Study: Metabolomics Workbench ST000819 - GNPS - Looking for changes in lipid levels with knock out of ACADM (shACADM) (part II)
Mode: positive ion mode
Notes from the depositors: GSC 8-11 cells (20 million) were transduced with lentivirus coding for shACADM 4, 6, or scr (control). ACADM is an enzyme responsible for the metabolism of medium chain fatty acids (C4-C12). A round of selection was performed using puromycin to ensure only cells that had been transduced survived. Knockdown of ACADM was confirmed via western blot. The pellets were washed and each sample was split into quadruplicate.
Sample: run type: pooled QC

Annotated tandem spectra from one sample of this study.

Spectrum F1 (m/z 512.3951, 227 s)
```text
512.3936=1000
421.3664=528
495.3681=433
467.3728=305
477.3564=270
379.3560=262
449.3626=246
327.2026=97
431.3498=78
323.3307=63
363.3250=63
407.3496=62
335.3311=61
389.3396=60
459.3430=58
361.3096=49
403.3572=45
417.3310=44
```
Ion C29H54NO6+, likely [M+NH4]+ of C29H50O6; structure open.
Assigned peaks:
512.3936 = C29H54NO6+ (precursor)
495.3681 = C29H51O6+ loss of NH3
477.3564 = C29H49O5+ loss of H2O + NH3
467.3728 = C28H51O5+ loss of CH3NO
449.3626 = C28H49O4+ loss of CH5NO2
431.3498 = C28H47O3+ loss of CH7NO3
421.3664 = C27H49O3+ loss of C2H5NO3
403.3572 = C27H47O2+
389.3396 = C26H45O2+
379.3560 = C25H47O2+
363.3250 = C24H43O2+
361.3096 = C24H41O2+
335.3311 = C23H43O+
327.2026 = C17H29NO5+•
323.3307 = C22H43O+

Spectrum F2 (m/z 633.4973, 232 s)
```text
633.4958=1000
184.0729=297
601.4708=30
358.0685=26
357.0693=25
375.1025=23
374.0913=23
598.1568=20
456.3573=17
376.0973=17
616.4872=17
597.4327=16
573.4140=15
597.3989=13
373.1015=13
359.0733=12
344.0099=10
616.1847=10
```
[M+H]+ of SM 29:1;O2, C34H69N2O6P (rule-based lipid annotation). Sum composition; the individual chains are not resolved.
Assigned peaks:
633.4958 = C34H70N2O6P+ (precursor)
601.4708 = C33H66N2O5P+ loss of CH4O
184.0729 = C5H15NO4P+

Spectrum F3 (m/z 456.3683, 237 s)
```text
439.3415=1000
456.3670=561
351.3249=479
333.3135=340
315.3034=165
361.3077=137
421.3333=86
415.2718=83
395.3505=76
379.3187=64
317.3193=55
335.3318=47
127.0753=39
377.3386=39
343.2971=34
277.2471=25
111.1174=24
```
Ion C26H50NO5+, likely [M+NH4]+ of C26H46O5; structure open.
Structure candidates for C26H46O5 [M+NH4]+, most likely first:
CCCCCCCCCCCCCCCCCC=C1CC(CO)(COC(C)=O)OC1=O 0.46
not listed 0.54
Assigned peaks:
456.3670 = C26H50NO5+ (precursor)
439.3415 = C26H47O5+ loss of NH3
421.3333 = C26H45O4+ loss of H2O + NH3
395.3505 = C25H47O3+ loss of CH3NO2
379.3187 = C24H43O3+ loss of C2H7NO2
351.3249 = C23H43O2+
335.3318 = C23H43O+
333.3135 = C23H41O+
317.3193 = C23H41+
315.3034 = C23H39+
